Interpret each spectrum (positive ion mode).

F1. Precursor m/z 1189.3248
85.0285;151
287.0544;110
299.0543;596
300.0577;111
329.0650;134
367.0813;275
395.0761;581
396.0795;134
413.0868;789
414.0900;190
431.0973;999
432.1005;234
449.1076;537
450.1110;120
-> Composition C54H61O30+; not identified further. Likely class: Flavonoids. Elutes at 164 s.
Peak formulas, by exact mass: m/z 85.0285 C4H5O2+; m/z 287.0544 C15H11O6+; m/z 299.0543 C16H11O6+; m/z 329.0650 C17H13O7+; m/z 367.0813 C20H15O7+; m/z 395.0761 C21H15O8+; m/z 413.0868 C21H17O9+; m/z 431.0973 C21H19O10+; m/z 449.1076 C21H21O11+

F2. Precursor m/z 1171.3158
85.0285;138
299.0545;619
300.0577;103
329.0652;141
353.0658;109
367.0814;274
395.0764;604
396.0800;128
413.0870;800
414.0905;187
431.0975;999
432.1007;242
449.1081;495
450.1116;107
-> Composition C54H59O29+; not identified further. Another ion of the same compound would help confirm this. Elutes at 165 s.
Peak formulas, by exact mass: m/z 85.0285 C4H5O2+; m/z 299.0545 C16H11O6+; m/z 329.0652 C17H13O7+; m/z 353.0658 C19H13O7+; m/z 367.0814 C20H15O7+; m/z 395.0764 C21H15O8+; m/z 413.0870 C21H17O9+; m/z 431.0975 C21H19O10+; m/z 449.1081 C21H21O11+

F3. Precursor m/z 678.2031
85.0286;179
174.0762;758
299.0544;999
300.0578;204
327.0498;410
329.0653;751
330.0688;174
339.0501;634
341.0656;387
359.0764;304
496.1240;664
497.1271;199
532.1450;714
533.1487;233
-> Ion C31H36NO16+, likely [M+H]+ of C31H35NO16; structure open. Elutes at 173 s.
Peak formulas, by exact mass: m/z 85.0286 C4H5O2+; m/z 174.0762 C7H12NO4+; m/z 299.0544 C16H11O6+; m/z 327.0498 C17H11O7+; m/z 329.0653 C17H13O7+; m/z 339.0501 C18H11O7+; m/z 341.0656 C18H13O7+; m/z 359.0764 C18H15O8+; m/z 496.1240 C25H22NO10+; m/z 532.1450 C25H26NO12+

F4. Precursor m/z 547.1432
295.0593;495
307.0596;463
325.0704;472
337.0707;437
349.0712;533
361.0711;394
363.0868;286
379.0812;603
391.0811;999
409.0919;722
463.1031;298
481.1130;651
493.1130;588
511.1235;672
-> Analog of Isoschaftoside (O=c1cc(-c2ccc(O)cc2)oc2c(C3OC(CO)C(O)C(O)C3O)c(O)c(C3OCC(O)C(O)C3O)c(O)c12); mass difference -18.0106, -H2O. (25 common, 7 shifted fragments) Ion formula C26H27O13+. The formula is firmer than the structure. Elutes at 175 s.
Peak formulas, by exact mass: m/z 295.0593 C17H11O5+; m/z 307.0596 C18H11O5+; m/z 325.0704 C18H13O6+; m/z 337.0707 C19H13O6+; m/z 349.0712 C20H13O6+; m/z 363.0868 C21H15O6+; m/z 379.0812 C21H15O7+; m/z 409.0919 C22H17O8+; m/z 463.1031 C25H19O9+ loss of CH8O4; m/z 481.1130 C25H21O10+ loss of CH6O3; m/z 493.1130 C26H21O10+ loss of 3 H2O; m/z 511.1235 C26H23O11+ loss of 2 H2O

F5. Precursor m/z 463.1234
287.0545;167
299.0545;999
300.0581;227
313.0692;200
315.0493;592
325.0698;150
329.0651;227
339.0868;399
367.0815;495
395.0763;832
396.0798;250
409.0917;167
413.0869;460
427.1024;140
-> Composition C22H23O11+; not identified further. Elutes at 179 s.
Peak formulas, by exact mass: m/z 287.0545 C15H11O6+; m/z 299.0545 C16H11O6+; m/z 315.0493 C16H11O7+; m/z 325.0698 C18H13O6+; m/z 329.0651 C17H13O7+; m/z 339.0868 C19H15O6+; m/z 367.0815 C20H15O7+ loss of C2H8O4; m/z 395.0763 C21H15O8+ loss of CH8O3; m/z 409.0917 C22H17O8+ loss of 3 H2O; m/z 413.0869 C21H17O9+ loss of CH6O2; m/z 427.1024 C22H19O9+ loss of 2 H2O

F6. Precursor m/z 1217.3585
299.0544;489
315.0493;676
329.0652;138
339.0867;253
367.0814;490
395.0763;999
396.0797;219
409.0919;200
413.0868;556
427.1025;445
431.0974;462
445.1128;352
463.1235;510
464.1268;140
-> Composition C56H65O30+; not identified further. Elutes at 180 s.
Peak formulas, by exact mass: m/z 299.0544 C16H11O6+; m/z 315.0493 C16H11O7+; m/z 329.0652 C17H13O7+; m/z 339.0867 C19H15O6+; m/z 367.0814 C20H15O7+; m/z 395.0763 C21H15O8+; m/z 409.0919 C22H17O8+; m/z 413.0868 C21H17O9+; m/z 427.1025 C22H19O9+; m/z 431.0974 C21H19O10+; m/z 445.1128 C22H21O10+; m/z 463.1235 C22H23O11+

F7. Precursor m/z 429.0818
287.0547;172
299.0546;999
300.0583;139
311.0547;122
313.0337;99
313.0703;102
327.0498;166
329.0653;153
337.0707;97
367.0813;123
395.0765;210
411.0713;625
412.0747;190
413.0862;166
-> Composition C21H17O10+; not identified further. Likely class: Flavonoids. Elutes at 182 s.
Peak formulas, by exact mass: m/z 287.0547 C15H11O6+; m/z 299.0546 C16H11O6+; m/z 311.0547 C17H11O6+; m/z 313.0337 C16H9O7+; m/z 313.0703 C17H13O6+; m/z 327.0498 C17H11O7+; m/z 329.0653 C17H13O7+; m/z 337.0707 C19H13O6+ loss of C2H4O4; m/z 367.0813 C20H15O7+ loss of CH2O3; m/z 411.0713 C21H15O9+ loss of H2O

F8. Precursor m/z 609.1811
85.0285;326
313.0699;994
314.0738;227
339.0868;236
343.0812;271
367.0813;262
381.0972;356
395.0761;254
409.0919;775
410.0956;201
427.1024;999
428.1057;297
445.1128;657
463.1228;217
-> Ion C28H33O15+, likely [M+H]+ of C28H32O15; structure open. Elutes at 186 s.
Peak formulas, by exact mass: m/z 85.0285 C4H5O2+; m/z 313.0699 C17H13O6+; m/z 339.0868 C19H15O6+; m/z 343.0812 C18H15O7+; m/z 367.0813 C20H15O7+; m/z 381.0972 C21H17O7+; m/z 427.1024 C22H19O9+; m/z 445.1128 C22H21O10+; m/z 463.1228 C22H23O11+

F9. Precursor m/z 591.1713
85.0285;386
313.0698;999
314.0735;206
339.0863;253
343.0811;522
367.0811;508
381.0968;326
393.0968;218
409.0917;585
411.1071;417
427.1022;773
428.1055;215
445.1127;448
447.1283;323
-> Ion C28H31O14+, likely [M+H]+ of C28H30O14; structure open. Likely class: Flavonoids. Elutes at 186 s.
Peak formulas, by exact mass: m/z 85.0285 C4H5O2+; m/z 313.0698 C17H13O6+; m/z 339.0863 C19H15O6+; m/z 343.0811 C18H15O7+; m/z 367.0811 C20H15O7+; m/z 381.0968 C21H17O7+; m/z 393.0968 C22H17O7+; m/z 409.0917 C22H17O8+; m/z 411.1071 C22H19O8+; m/z 427.1022 C22H19O9+; m/z 445.1127 C22H21O10+; m/z 447.1283 C22H23O10+
Possible structures for C28H30O14 [M+H]+ (probability): COc1cc(-c2cc(=O)c3c(O)c(C4OC(C)C(O)C(=O)C4OC4OC(C)C(O)C(O)C4O)c(O)cc3o2)ccc1O (in silico), p=0.13; something else, p=0.87

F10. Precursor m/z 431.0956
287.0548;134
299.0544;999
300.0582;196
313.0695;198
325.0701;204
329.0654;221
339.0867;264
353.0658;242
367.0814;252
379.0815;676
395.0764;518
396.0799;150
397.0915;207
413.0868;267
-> Composition C21H19O10+; not identified further. Likely class: Flavonoids. Possibly formed in the source. Elutes at 188 s.
Peak formulas, by exact mass: m/z 287.0548 C15H11O6+; m/z 299.0544 C16H11O6+; m/z 325.0701 C18H13O6+; m/z 329.0654 C17H13O7+; m/z 339.0867 C19H15O6+ loss of C2H4O4; m/z 353.0658 C19H13O7+ loss of C2H6O3; m/z 367.0814 C20H15O7+ loss of CH2O2 + H2O; m/z 395.0764 C21H15O8+ loss of 2 H2O; m/z 413.0868 C21H17O9+ loss of H2O

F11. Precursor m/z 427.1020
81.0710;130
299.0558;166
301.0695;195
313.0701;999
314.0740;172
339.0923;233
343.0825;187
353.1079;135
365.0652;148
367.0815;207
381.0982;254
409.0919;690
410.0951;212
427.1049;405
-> Composition C22H19O9+; not identified further. Likely class: Flavonoids. Elutes at 188 s.
Peak formulas, by exact mass: m/z 299.0558 C16H11O6+; m/z 313.0701 C17H13O6+; m/z 343.0825 C18H15O7+ loss of C4H4O2; m/z 365.0652 C20H13O7+ loss of C2H6O2; m/z 367.0815 C20H15O7+ loss of C2H4O2; m/z 381.0982 C21H17O7+ loss of CH2O2; m/z 409.0919 C22H17O8+ loss of H2O; m/z 427.1049 C22H19O9+ (precursor)

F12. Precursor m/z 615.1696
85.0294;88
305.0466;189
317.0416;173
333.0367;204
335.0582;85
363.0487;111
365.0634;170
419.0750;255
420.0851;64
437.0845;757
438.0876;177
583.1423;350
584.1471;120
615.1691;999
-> Ion C28H32NaO14+, likely [M+Na]+ of C28H32O14; structure open. Elutes at 194 s.
Peak formulas, by exact mass: m/z 85.0294 C4H5O2+; m/z 317.0416 C17H10NaO5+; m/z 333.0367 C17H10NaO6+; m/z 335.0582 C10H16NaO11+; m/z 363.0487 C18H12NaO7+; m/z 365.0634 C18H14NaO7+; m/z 419.0750 C21H16NaO8+; m/z 437.0845 C21H18NaO9+; m/z 583.1423 C27H28NaO13+ loss of CH4O; m/z 615.1691 C28H32NaO14+ (precursor)

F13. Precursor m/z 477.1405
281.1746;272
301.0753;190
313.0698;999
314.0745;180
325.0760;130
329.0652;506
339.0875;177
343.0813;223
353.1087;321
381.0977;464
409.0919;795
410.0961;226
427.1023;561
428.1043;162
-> Ion C23H25O11+, likely [M+H]+ of C23H24O11; structure open. Elutes at 200 s.
Peak formulas, by exact mass: m/z 313.0698 C17H13O6+; m/z 325.0760 C11H17O11+; m/z 329.0652 C17H13O7+; m/z 339.0875 C19H15O6+; m/z 343.0813 C18H15O7+; m/z 381.0977 C21H17O7+ loss of C2H8O4; m/z 409.0919 C22H17O8+ loss of CH8O3; m/z 427.1023 C22H19O9+ loss of CH6O2

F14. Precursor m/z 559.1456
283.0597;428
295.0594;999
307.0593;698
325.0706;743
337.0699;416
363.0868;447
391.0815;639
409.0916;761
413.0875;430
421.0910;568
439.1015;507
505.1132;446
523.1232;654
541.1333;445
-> Best ion formula, uncertain: C27H27O13+. Elutes at 201 s.
Peak formulas, by exact mass: m/z 283.0597 C16H11O5+; m/z 295.0594 C17H11O5+; m/z 307.0593 C18H11O5+; m/z 325.0706 C18H13O6+; m/z 337.0699 C19H13O6+; m/z 363.0868 C21H15O6+; m/z 391.0815 C22H15O7+; m/z 409.0916 C22H17O8+; m/z 413.0875 C21H17O9+; m/z 421.0910 C23H17O8+; m/z 439.1015 C23H19O9+; m/z 505.1132 C27H21O10+ loss of 3 H2O; m/z 523.1232 C27H23O11+ loss of 2 H2O; m/z 541.1333 C27H25O12+ loss of H2O
Possible structures for C27H30O15 [M+H-2H2O]+ (probability): Vicenin 2, O=c1cc(-c2ccc(O)cc2)oc2c(C3OC(CO)C(O)C(O)C3O)c(O)c(C3OC(CO)C(O)C(O)C3O)c(O)c12, p=0.08; O=c1c(-c2ccc(O)cc2)coc2c(C3OC(CO)C(O)C(O)C3O)c(O)c(C3OC(CO)C(O)C(O)C3O)c(O)c12, p=0.07; something else, p=0.85

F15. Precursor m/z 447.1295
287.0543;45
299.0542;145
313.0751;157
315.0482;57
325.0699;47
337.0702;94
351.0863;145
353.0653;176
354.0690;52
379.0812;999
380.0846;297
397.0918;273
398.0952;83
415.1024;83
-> Ion C22H23O10+, likely [M+H]+ of C22H22O10; structure open. Elutes at 208 s.
Peak formulas, by exact mass: m/z 287.0543 C15H11O6+; m/z 299.0542 C16H11O6+; m/z 325.0699 C18H13O6+; m/z 337.0702 C19H13O6+; m/z 351.0863 C20H15O6+ loss of C2H8O4; m/z 353.0653 C19H13O7+ loss of C3H10O3; m/z 379.0812 C21H15O7+ loss of CH8O3; m/z 397.0918 C21H17O8+ loss of CH6O2; m/z 415.1024 C21H19O9+ loss of CH4O

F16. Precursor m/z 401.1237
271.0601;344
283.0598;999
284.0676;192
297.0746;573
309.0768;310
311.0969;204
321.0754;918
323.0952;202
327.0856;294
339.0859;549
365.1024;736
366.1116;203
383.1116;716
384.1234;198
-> Ion C21H21O8+, likely [M+H]+ of C21H20O8; structure open. Likely class: Flavonoids. Elutes at 222 s.
Peak formulas, by exact mass: m/z 271.0601 C15H11O5+; m/z 283.0598 C16H11O5+; m/z 284.0676 C16H12O5+•; m/z 309.0768 C18H13O5+ loss of C3H8O3; m/z 321.0754 C19H13O5+ loss of C2H8O3; m/z 327.0856 C18H15O6+ loss of C3H6O2; m/z 339.0859 C19H15O6+ loss of C2H6O2; m/z 365.1024 C21H17O6+ loss of 2 H2O; m/z 383.1116 C21H19O7+ loss of H2O
Possible structures for C21H20O8 [M+H]+ (probability): Torosaflavone A, CC1OC(c2c(O)cc3oc(-c4ccc(O)cc4)cc(=O)c3c2O)CC(O)C1O, p=0.06; 7-De-O-methylaciculatin, CC1OC(c2c(O)cc(O)c3c(=O)cc(-c4ccc(O)cc4)oc23)CC(O)C1O, p=0.04; something else, p=0.90

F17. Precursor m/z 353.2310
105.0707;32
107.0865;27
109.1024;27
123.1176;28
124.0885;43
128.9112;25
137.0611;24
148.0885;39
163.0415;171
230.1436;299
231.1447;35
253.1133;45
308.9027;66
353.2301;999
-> No confident match or formula. Elutes at 227 s.

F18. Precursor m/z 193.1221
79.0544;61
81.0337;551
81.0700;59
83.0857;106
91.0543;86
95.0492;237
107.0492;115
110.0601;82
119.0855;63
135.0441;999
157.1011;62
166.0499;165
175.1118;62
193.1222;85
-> Composition C12H17O2+; not identified further. Possibly formed in the source. Elutes at 228 s.
Peak formulas, by exact mass: m/z 79.0544 C6H7+; m/z 81.0337 C5H5O+; m/z 81.0700 C6H9+; m/z 83.0857 C6H11+; m/z 91.0543 C7H7+; m/z 95.0492 C6H7O+ loss of C6H10O; m/z 107.0492 C7H7O+ loss of C5H10O; m/z 119.0855 C9H11+ loss of C3H6O2; m/z 135.0441 C8H7O2+ loss of C4H10; m/z 157.1011 C12H13+ loss of 2 H2O; m/z 175.1118 C12H15O+ loss of H2O; m/z 193.1222 C12H17O2+ (precursor)

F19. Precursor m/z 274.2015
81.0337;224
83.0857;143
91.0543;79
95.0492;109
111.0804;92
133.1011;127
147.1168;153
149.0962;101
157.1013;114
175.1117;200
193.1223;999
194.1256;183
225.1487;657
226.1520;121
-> Ion C14H28NO4+, likely [M+NH4]+ of C14H24O4; structure open. Elutes at 229 s.
Peak formulas, by exact mass: m/z 81.0337 C5H5O+; m/z 83.0857 C6H11+; m/z 91.0543 C7H7+; m/z 95.0492 C6H7O+; m/z 111.0804 C7H11O+; m/z 133.1011 C10H13+; m/z 147.1168 C11H15+; m/z 149.0962 C10H13O+; m/z 157.1013 C12H13+; m/z 175.1117 C12H15O+ loss of C2H13NO3; m/z 193.1223 C12H17O2+ loss of C2H11NO2; m/z 225.1487 C13H21O3+ loss of CH7NO
Possible structures for C14H24O4 [M+NH4]+ (probability): methyl 7-(2-methoxy-5-oxocyclopentyl)heptanoate, COC(=O)CCCCCCC1C(=O)CCC1OC, p=0.21; dimethyl (E)-dodec-2-enedioate, COC(=O)C=CCCCCCCCCC(=O)OC, p=0.09; something else, p=0.70

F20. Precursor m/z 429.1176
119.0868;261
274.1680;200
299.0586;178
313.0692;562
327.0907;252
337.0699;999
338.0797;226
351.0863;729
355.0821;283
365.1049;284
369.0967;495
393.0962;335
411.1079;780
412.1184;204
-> Composition C22H21O9+; not identified further. Elutes at 233 s.
Peak formulas, by exact mass: m/z 337.0699 C19H13O6+ loss of C3H8O3; m/z 338.0797 C19H14O6+•; m/z 351.0863 C20H15O6+ loss of C2H6O3; m/z 355.0821 C19H15O7+ loss of C3H6O2; m/z 369.0967 C20H17O7+ loss of C2H4O2; m/z 393.0962 C22H17O7+ loss of 2 H2O; m/z 411.1079 C22H19O8+ loss of H2O

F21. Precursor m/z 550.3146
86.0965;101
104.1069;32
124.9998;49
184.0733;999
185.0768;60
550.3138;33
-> Composition C26H49NO9P+; not identified further. Likely class: Glycerophospholipids. Elutes at 247 s.
Peak formulas, by exact mass: m/z 86.0965 C5H12N+; m/z 124.9998 C2H6O4P+; m/z 184.0733 C5H15NO4P+; m/z 550.3138 C26H49NO9P+ (precursor)

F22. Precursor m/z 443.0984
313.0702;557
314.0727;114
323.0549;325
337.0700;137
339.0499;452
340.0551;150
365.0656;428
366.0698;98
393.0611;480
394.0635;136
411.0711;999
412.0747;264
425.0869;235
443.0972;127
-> Ion C22H19O10+, likely [M+H]+ of C22H18O10; structure open. Elutes at 249 s.
Peak formulas, by exact mass: m/z 313.0702 C17H13O6+; m/z 323.0549 C18H11O6+; m/z 337.0700 C19H13O6+; m/z 339.0499 C18H11O7+; m/z 365.0656 C20H13O7+ loss of C2H6O3; m/z 393.0611 C21H13O8+ loss of CH6O2; m/z 411.0711 C21H15O9+ loss of CH4O; m/z 425.0869 C22H17O9+ loss of H2O; m/z 443.0972 C22H19O10+ (precursor)

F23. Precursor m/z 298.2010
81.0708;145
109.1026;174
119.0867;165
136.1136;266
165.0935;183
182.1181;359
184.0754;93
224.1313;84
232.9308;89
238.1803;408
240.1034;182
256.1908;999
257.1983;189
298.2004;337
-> Composition C16H28NO4+; not identified further. Elutes at 253 s.
Peak formulas, by exact mass: m/z 81.0708 C6H9+; m/z 182.1181 C10H16NO2+; m/z 238.1803 C14H24NO2+ loss of C2H4O2; m/z 256.1908 C14H26NO3+ loss of C2H2O; m/z 298.2004 C16H28NO4+ (precursor)

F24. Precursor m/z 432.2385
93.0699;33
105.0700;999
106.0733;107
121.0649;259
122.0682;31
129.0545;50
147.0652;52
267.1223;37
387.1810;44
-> Ion C24H34NO6+, likely [M+NH4]+ of C24H30O6; structure open. Elutes at 266 s.
Peak formulas, by exact mass: m/z 105.0700 C8H9+; m/z 121.0649 C8H9O+; m/z 129.0545 C6H9O3+; m/z 147.0652 C6H11O4+; m/z 387.1810 C22H27O6+ loss of C2H7N

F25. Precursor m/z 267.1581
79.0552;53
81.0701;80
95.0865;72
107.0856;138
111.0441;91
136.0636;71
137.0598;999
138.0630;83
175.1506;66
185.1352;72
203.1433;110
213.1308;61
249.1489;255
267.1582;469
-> Composition C15H23O4+; not identified further. Elutes at 268 s.
Peak formulas, by exact mass: m/z 79.0552 C6H7+; m/z 81.0701 C6H9+; m/z 95.0865 C7H11+; m/z 107.0856 C8H11+; m/z 111.0441 C6H7O2+; m/z 137.0598 C8H9O2+; m/z 203.1433 C14H19O+ loss of CH2O2 + H2O; m/z 249.1489 C15H21O3+ loss of H2O; m/z 267.1582 C15H23O4+ (precursor)

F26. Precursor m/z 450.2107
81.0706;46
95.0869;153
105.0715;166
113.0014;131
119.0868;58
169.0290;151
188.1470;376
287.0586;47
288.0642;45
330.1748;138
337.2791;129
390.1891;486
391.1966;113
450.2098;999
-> Unknown. Elutes at 270 s.

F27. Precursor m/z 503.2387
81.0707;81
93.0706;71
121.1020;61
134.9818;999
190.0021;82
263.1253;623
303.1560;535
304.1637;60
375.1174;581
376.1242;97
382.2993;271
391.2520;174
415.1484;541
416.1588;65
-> Not annotated. Elutes at 278 s.

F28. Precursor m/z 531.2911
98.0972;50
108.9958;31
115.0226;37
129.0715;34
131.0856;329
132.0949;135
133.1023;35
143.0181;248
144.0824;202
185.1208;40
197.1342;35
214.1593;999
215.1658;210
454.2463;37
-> Not annotated. Elutes at 284 s.

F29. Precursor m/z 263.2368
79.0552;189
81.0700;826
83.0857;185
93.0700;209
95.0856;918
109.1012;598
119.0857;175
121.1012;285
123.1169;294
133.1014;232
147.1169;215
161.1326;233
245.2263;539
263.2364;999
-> Composition C18H31O+; not identified further. Likely class: Fatty Acyls. Elutes at 297 s.
Peak formulas, by exact mass: m/z 79.0552 C6H7+; m/z 81.0700 C6H9+; m/z 83.0857 C6H11+; m/z 93.0700 C7H9+; m/z 95.0856 C7H11+; m/z 109.1012 C8H13+; m/z 119.0857 C9H11+; m/z 121.1012 C9H13+; m/z 123.1169 C9H15+; m/z 133.1014 C10H13+; m/z 147.1169 C11H15+; m/z 161.1326 C12H17+; m/z 245.2263 C18H29+ loss of H2O; m/z 263.2364 C18H31O+ (precursor)

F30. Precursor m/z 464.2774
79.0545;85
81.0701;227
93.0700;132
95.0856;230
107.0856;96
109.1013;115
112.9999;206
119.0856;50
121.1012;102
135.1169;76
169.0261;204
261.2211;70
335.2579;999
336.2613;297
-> Ion C22H43NO7P+, likely [M+NH4]+ of C22H39O7P; structure open. Likely class: Glycerophospholipids. Elutes at 304 s.
Peak formulas, by exact mass: m/z 79.0545 C6H7+; m/z 81.0701 C6H9+; m/z 93.0700 C7H9+; m/z 95.0856 C7H11+; m/z 107.0856 C8H11+; m/z 109.1013 C8H13+; m/z 112.9999 CH6O4P+; m/z 119.0856 C9H11+; m/z 121.1012 C9H13+; m/z 135.1169 C10H15+; m/z 169.0261 C4H10O5P+; m/z 261.2211 C18H29O+; m/z 335.2579 C21H35O3+
Possible structures for C22H39O7P [M+NH4]+ (probability): CCC=CCC=CCC=CCCCCCCCC(=O)OCC(O)COP(=O)(O)OC (in silico), p=0.16; CCC=CCC=CCC=CCCCCCCCC(=O)OC(CO)COP(=O)(O)OC (in silico), p=0.03; something else, p=0.81

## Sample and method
Organism or sample type: Zea mays with Bacillus subtilis
Mass spectrometer: Q-Exactive
Preparation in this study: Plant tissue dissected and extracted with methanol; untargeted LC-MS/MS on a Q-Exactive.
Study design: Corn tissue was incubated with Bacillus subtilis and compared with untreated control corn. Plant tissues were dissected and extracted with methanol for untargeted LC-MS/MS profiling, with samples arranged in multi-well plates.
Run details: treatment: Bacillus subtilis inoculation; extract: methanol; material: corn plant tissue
Project: Corn-Bacillus Interaction V
Accession: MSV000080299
